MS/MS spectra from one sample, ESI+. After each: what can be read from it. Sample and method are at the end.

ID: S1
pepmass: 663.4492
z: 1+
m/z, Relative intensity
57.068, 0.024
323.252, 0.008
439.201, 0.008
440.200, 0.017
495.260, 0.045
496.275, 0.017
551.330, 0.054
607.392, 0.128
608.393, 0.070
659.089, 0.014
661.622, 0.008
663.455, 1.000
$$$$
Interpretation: Level 3: C42H63O4P | [M+H]+ | Tris(2,4-di-tert-butylphenyl)phosphate or isomer | CC(C)(C)c1ccc(OP(=O)(Oc2ccc(C(C)(C)C)cc2C(C)(C)C)Oc2ccc(C(C)(C)C)cc2C(C)(C)C)c(C(C)(C)C)c1. Compound class: Organic phosphoric acids and derivatives. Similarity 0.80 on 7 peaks. Retention time: 228 s.
Fragment ions: 439.201 = C26H32O4P+; 551.330 = C34H48O4P+; 607.392 = C38H56O4P+ loss of C4H8; 663.455 = precursor

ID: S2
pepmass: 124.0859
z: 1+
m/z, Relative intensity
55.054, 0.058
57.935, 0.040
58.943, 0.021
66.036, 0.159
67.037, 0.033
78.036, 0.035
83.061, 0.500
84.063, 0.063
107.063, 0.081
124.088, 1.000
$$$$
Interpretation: The ion is C6H10N3+. Estimated probability 0.92. Retention time: 240 s.
Fragment ions: 55.054 = C4H7+ loss of C2H3N3; 83.061 = C4H7N2+ loss of C2H3N; 124.088 = precursor

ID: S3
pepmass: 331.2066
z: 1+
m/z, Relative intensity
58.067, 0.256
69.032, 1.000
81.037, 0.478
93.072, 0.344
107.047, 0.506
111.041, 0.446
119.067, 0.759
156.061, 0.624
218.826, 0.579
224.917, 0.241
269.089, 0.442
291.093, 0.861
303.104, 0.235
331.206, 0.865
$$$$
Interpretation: No confident match or formula. Retention time: 85 s.

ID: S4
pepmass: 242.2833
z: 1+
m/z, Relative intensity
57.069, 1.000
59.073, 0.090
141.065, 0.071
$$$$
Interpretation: The ion is C16H36N+. Likely class: Organonitrogen compounds. Estimated probability 1.00. Retention time: 157 s.
Fragment ions: 57.069 = C4H9+

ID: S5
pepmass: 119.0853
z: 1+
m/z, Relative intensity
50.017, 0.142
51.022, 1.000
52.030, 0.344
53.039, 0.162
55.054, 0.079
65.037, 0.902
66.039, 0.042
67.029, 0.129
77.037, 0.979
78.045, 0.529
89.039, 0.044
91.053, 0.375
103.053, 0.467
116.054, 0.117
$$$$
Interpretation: The ion is C9H11+. Estimated probability 0.99. Retention time: 128 s.
Fragment ions: 51.022 = C4H3+ loss of C5H8; 53.039 = C4H5+ loss of C5H6; 55.054 = C4H7+ loss of C5H4; 65.037 = C5H5+ loss of C4H6; 77.037 = C6H5+ loss of C3H6; 89.039 = C7H5+ loss of C2H6; 91.053 = C7H7+ loss of C2H4; 103.053 = C8H7+ loss of CH4

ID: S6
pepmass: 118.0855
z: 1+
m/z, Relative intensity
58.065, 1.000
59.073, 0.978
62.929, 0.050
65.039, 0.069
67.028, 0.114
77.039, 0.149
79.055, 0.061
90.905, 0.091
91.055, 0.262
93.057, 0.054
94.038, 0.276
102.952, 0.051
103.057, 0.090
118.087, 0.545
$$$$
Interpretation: The ion is C5H12NO2+. Likely class: Carboxylic acids and derivatives. Estimated probability 0.96. Retention time: 81 s.
Fragment ions: 58.065 = C3H8N+ loss of C2H4O2; 65.039 = C5H5+ loss of 2 H2O + NH3; 118.087 = precursor

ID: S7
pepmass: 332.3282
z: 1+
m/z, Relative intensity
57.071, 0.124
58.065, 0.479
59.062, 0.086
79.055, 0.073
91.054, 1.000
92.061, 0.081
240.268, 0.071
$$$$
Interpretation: [M]+ of C23H42N: Benzyl-dimethyl-tetradecylammonium, CCCCCCCCCCCCCC[N+](C)(C)Cc1ccccc1, or an isomer much like it. Likely class: Benzene and substituted derivatives. Estimated probability 0.92. Retention time: 181 s.
Fragment ions: 57.071 = C4H9+; 58.065 = C3H8N+; 79.055 = C6H7+; 91.054 = C7H7+; 240.268 = C16H34N+ loss of C7H8
Structure candidates for C23H42N [M]+, most likely first: 92% Benzyl-dimethyl-tetradecylammonium, CCCCCCCCCCCCCC[N+](C)(C)Cc1ccccc1; 8% something else

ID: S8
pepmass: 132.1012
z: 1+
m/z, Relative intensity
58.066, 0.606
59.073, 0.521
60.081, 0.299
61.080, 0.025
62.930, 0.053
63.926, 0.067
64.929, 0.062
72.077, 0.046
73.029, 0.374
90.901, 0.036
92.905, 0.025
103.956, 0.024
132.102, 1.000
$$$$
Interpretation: The ion is C6H14NO2+. Likely class: Organonitrogen compounds. Estimated probability 1.00. Retention time: 244 s.
Fragment ions: 58.066 = C3H8N+ loss of C3H6O2; 60.081 = C3H10N+ loss of C3H4O2; 73.029 = C3H5O2+ loss of C3H9N; 132.102 = precursor
Structure candidates for C6H13NO2 [M+H]+, most likely first: 52% Beta-alanine betaine, C[N+](C)(C)CCC(=O)[O-]; 48% something else

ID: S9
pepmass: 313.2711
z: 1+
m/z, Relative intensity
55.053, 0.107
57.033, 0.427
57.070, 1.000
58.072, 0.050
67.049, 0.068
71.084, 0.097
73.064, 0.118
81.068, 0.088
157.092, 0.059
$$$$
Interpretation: The ion is C19H37O3+. Estimated probability 0.99. Retention time: 168 s.
Fragment ions: 55.053 = C4H7+; 57.033 = C3H5O+; 57.070 = C4H9+; 71.084 = C5H11+; 73.064 = C4H9O+

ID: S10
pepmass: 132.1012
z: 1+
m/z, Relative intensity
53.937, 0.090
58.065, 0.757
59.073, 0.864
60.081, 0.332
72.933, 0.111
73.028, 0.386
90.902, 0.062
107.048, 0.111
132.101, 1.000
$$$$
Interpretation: The ion is C6H14NO2+. Likely class: Organonitrogen compounds. Estimated probability 1.00. Retention time: 257 s.
Fragment ions: 58.065 = C3H8N+ loss of C3H6O2; 60.081 = C3H10N+ loss of C3H4O2; 73.028 = C3H5O2+ loss of C3H9N; 132.101 = precursor
Structure candidates for C6H13NO2 [M+H]+, most likely first: 52% Beta-alanine betaine, C[N+](C)(C)CCC(=O)[O-]; 48% something else

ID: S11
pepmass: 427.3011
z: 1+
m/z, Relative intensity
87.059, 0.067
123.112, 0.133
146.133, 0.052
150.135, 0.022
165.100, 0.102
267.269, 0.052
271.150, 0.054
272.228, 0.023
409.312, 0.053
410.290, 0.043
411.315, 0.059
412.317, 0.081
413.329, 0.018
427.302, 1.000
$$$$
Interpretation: No confident match or formula. Retention time: 160 s.

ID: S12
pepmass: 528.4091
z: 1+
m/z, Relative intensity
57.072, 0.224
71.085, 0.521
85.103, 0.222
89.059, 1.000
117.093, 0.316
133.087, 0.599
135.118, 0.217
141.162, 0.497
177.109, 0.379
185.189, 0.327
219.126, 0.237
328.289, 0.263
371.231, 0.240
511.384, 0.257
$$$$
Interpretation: The ion is C26H58NO9+. Likely class: Organooxygen compounds. Estimated probability 1.00. Retention time: 143 s.
Fragment ions: 71.085 = C5H11+; 89.059 = C4H9O2+; 133.087 = C6H13O3+; 135.118 = C10H15+; 141.162 = C10H21+; 185.189 = C12H25O+; 511.384 = C26H55O9+ loss of NH3

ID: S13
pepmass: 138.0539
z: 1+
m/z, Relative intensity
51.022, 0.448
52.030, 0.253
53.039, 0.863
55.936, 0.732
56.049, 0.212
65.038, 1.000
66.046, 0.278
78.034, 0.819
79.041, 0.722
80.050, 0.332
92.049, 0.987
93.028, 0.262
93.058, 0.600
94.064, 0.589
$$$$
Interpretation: The ion is C7H8NO2+. Likely class: Pyridines and derivatives. Estimated probability 1.00. Retention time: 60 s.
Fragment ions: 51.022 = C4H3+ loss of C3H5NO2; 53.039 = C4H5+ loss of C3H3NO2; 56.049 = C3H6N+ loss of C4H2O2; 65.038 = C5H5+ loss of C2H3NO2; 78.034 = C5H4N+ loss of C2H4O2; 80.050 = C5H6N+ loss of C2H2O2; 92.049 = C6H6N+ loss of CH2O2; 94.064 = C6H8N+ loss of CO2

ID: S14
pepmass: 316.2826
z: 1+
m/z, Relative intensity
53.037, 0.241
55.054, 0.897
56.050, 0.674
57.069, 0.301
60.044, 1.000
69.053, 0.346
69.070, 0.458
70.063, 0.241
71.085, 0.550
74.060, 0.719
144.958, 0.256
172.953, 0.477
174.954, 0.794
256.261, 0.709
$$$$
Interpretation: The ion is C18H38NO3+. Estimated probability 0.96. Retention time: 131 s.
Fragment ions: 53.037 = C4H5+; 55.054 = C4H7+; 56.050 = C3H6N+; 57.069 = C4H9+; 60.044 = C2H6NO+; 69.070 = C5H9+; 71.085 = C5H11+; 74.060 = C3H8NO+; 256.261 = C16H34NO+ loss of C2H4O2
Structure candidates for C18H34O3 [M+NH4]+, most likely first: 15% FA 18:1+1O, CCCCCCCCC1OC1CCCCCCCC(=O)O; 85% something else

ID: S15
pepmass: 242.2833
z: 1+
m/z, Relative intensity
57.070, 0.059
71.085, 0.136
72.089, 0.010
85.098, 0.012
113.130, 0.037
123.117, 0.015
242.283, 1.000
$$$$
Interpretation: The ion is C16H36N+. Likely class: Organonitrogen compounds. Estimated probability 1.00. Retention time: 157 s.
Fragment ions: 57.070 = C4H9+; 71.085 = C5H11+; 242.283 = precursor

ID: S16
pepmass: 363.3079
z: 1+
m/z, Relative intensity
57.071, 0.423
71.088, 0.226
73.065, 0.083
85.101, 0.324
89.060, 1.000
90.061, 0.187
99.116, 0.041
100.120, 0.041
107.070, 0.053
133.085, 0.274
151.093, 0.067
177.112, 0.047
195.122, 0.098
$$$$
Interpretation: C20H42O5, [M+H]+: 3,6,9,12-Tetraoxatetracosan-1-ol or an isomer (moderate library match). CCCCCCCCCCCCOCCOCCOCCOCCO Chain isomers are possible. Retention time: 159 s.
Fragment ions: 57.071 = C4H9+; 73.065 = C4H9O+; 85.101 = C6H13+; 99.116 = C7H15+; 107.070 = C4H11O3+; 195.122 = C8H19O5+

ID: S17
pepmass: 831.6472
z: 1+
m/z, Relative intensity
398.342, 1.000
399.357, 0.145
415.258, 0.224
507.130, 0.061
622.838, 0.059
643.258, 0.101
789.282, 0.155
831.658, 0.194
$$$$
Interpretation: Not annotated. Retention time: 116 s.

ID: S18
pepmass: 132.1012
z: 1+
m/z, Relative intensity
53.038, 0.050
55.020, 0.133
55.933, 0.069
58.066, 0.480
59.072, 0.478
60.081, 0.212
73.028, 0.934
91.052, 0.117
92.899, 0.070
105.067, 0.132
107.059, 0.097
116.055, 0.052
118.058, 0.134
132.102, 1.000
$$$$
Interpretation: The ion is C6H14NO2+. Likely class: Organonitrogen compounds. Estimated probability 1.00. Retention time: 64 s.
Fragment ions: 53.038 = C4H5+ loss of C2H9NO2; 58.066 = C3H8N+ loss of C3H6O2; 60.081 = C3H10N+ loss of C3H4O2; 73.028 = C3H5O2+ loss of C3H9N; 132.102 = precursor
Structure candidates for C6H13NO2 [M+H]+, most likely first: 43% Beta-alanine betaine, C[N+](C)(C)CCC(=O)[O-]; 57% something else

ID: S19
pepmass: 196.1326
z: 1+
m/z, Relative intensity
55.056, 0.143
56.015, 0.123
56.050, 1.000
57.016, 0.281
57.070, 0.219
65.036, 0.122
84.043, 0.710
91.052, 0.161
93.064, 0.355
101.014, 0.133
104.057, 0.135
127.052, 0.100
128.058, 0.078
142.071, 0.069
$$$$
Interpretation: The ion is C11H18NO2+. Estimated probability 0.94. Retention time: 83 s.
Fragment ions: 55.056 = C4H7+; 56.050 = C3H6N+; 57.070 = C4H9+; 84.043 = C4H6NO+; 91.052 = C7H7+

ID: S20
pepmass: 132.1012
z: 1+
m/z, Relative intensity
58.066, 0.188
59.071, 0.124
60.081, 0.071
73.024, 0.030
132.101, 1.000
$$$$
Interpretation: The ion is C6H14NO2+. Likely class: Organonitrogen compounds. Estimated probability 1.00. Retention time: 180 s.
Fragment ions: 58.066 = C3H8N+ loss of C3H6O2; 60.081 = C3H10N+ loss of C3H4O2; 132.101 = precursor
Structure candidates for C6H13NO2 [M+H]+, most likely first: 45% Beta-alanine betaine, C[N+](C)(C)CCC(=O)[O-]; 55% something else

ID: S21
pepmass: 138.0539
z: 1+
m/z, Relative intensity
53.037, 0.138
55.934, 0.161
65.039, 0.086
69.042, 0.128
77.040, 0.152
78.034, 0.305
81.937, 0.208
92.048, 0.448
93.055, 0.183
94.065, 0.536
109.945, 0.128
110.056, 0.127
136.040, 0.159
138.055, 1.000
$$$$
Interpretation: The ion is C7H8NO2+. Likely class: Pyridines and derivatives. Estimated probability 1.00. Retention time: 62 s.
Fragment ions: 53.037 = C4H5+ loss of C3H3NO2; 65.039 = C5H5+ loss of C2H3NO2; 77.040 = C6H5+ loss of CH3NO2; 78.034 = C5H4N+ loss of C2H4O2; 92.048 = C6H6N+ loss of CH2O2; 94.065 = C6H8N+ loss of CO2; 138.055 = precursor

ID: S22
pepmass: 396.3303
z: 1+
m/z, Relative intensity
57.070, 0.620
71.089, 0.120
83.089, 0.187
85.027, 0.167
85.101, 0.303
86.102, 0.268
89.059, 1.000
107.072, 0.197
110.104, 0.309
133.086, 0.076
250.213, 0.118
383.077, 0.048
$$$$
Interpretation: Likely formula C20H42O6 ([M+NH4]+, ion C20H46NO6+). Likely class: Organooxygen compounds. Estimated probability 0.91. Retention time: 144 s.
Fragment ions: 57.070 = C4H9+; 85.027 = C4H5O2+; 85.101 = C6H13+; 89.059 = C4H9O2+; 133.086 = C6H13O3+
Structure candidates for C20H42O6 [M+NH4]+, most likely first: 49% 2-[2-[2-[2-(2-decoxyethoxy)ethoxy]ethoxy]ethoxy]ethanol, CCCCCCCCCCOCCOCCOCCOCCOCCO; 4% CCCCCCC(C)CCOCCOCCOCCOCCOCCO; 3% CCCCC(C)CCCCOCCOCCOCCOCCOCCO; 44% something else

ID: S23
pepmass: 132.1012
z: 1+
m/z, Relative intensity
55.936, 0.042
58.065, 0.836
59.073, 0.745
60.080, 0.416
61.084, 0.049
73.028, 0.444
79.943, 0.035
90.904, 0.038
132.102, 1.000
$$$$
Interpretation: The ion is C6H14NO2+. Likely class: Organonitrogen compounds. Estimated probability 1.00. Retention time: 270 s.
Fragment ions: 58.065 = C3H8N+ loss of C3H6O2; 60.080 = C3H10N+ loss of C3H4O2; 73.028 = C3H5O2+ loss of C3H9N; 132.102 = precursor
Structure candidates for C6H13NO2 [M+H]+, most likely first: 53% Beta-alanine betaine, C[N+](C)(C)CCC(=O)[O-]; 47% something else

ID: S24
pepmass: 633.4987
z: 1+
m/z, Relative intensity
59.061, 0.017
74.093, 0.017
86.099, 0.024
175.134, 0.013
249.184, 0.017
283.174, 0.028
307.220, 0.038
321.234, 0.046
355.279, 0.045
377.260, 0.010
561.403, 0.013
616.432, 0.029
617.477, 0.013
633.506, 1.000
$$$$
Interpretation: Unassigned. Retention time: 210 s.

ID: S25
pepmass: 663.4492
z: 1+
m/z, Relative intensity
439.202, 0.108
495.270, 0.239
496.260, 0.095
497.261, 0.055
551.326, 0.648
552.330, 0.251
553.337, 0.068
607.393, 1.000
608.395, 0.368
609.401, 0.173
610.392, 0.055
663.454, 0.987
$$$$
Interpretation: Formula C42H63O4P, ion [M+H]+. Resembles Tris(2,4-di-tert-butylphenyl)phosphate (CC(C)(C)c1ccc(OP(=O)(Oc2ccc(C(C)(C)C)cc2C(C)(C)C)Oc2ccc(C(C)(C)C)cc2C(C)(C)C)c(C(C)(C)C)c1) but not peak for peak; possibly an isomer. Compound class: Organic acids and derivatives > Organic phosphoric acids and derivatives. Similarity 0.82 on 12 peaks. Retention time: 228 s.
Fragment ions: 439.202 = C26H32O4P+; 551.326 = C34H48O4P+; 553.337 = C34H50O4P+; 607.393 = C38H56O4P+ loss of C4H8; 663.454 = precursor

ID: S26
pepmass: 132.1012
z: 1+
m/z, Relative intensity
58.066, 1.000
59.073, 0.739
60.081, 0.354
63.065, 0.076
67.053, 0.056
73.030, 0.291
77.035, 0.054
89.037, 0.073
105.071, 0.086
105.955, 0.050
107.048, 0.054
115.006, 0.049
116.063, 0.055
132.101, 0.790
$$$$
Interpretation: The ion is C6H14NO2+. Likely class: Organonitrogen compounds. Estimated probability 1.00. Retention time: 89 s.
Fragment ions: 58.066 = C3H8N+ loss of C3H6O2; 60.081 = C3H10N+ loss of C3H4O2; 67.053 = C5H7+ loss of CH7NO2; 73.030 = C3H5O2+ loss of C3H9N; 132.101 = precursor
Structure candidates for C6H13NO2 [M+H]+, most likely first: 44% Beta-alanine betaine, C[N+](C)(C)CCC(=O)[O-]; 56% something else

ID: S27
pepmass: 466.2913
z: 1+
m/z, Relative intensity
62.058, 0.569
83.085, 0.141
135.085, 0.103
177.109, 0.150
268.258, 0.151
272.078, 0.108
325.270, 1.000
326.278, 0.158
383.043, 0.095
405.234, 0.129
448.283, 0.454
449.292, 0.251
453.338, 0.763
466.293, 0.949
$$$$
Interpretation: Fragments are those of a lysophosphatidylethanolamine. Mass fits LPE 17:1, C22H44NO7P, as [M+H]+. Double-bond position and branching are not determined. Retention time: 134 s.
Fragment ions: 62.058 = C2H8NO+; 83.085 = C6H11+; 325.270 = C20H37O3+; 448.283 = C22H43NO6P+ loss of H2O; 466.293 = precursor

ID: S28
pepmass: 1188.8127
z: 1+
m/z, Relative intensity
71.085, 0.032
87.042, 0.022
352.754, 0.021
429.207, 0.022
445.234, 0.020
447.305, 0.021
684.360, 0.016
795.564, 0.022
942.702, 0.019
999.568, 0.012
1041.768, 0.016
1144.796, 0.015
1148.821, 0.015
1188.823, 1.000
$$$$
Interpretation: No annotation. Retention time: 212 s.

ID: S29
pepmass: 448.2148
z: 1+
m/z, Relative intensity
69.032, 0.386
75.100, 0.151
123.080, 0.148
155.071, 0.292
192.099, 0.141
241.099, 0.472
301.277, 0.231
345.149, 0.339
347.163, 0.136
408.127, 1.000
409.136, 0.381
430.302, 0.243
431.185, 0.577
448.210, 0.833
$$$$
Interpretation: No annotation. Retention time: 131 s.

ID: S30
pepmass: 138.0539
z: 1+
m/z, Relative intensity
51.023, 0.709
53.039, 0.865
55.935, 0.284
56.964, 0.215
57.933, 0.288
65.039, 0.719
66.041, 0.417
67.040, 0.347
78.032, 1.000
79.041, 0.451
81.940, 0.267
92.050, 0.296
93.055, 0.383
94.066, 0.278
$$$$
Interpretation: The ion is C7H8NO2+. Likely class: Pyridines and derivatives. Estimated probability 1.00. Retention time: 62 s.
Fragment ions: 51.023 = C4H3+ loss of C3H5NO2; 53.039 = C4H5+ loss of C3H3NO2; 65.039 = C5H5+ loss of C2H3NO2; 78.032 = C5H4N+ loss of C2H4O2; 92.050 = C6H6N+ loss of CH2O2; 94.066 = C6H8N+ loss of CO2

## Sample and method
Source: Antarctic bacteria
Mass spectrometer: Agilent QTOF
Study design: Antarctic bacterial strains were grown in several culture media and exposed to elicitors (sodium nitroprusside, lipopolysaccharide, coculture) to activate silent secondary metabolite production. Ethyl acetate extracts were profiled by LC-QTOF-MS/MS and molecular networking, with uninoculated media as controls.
Treatment: sodium nitroprusside (SNP)
Data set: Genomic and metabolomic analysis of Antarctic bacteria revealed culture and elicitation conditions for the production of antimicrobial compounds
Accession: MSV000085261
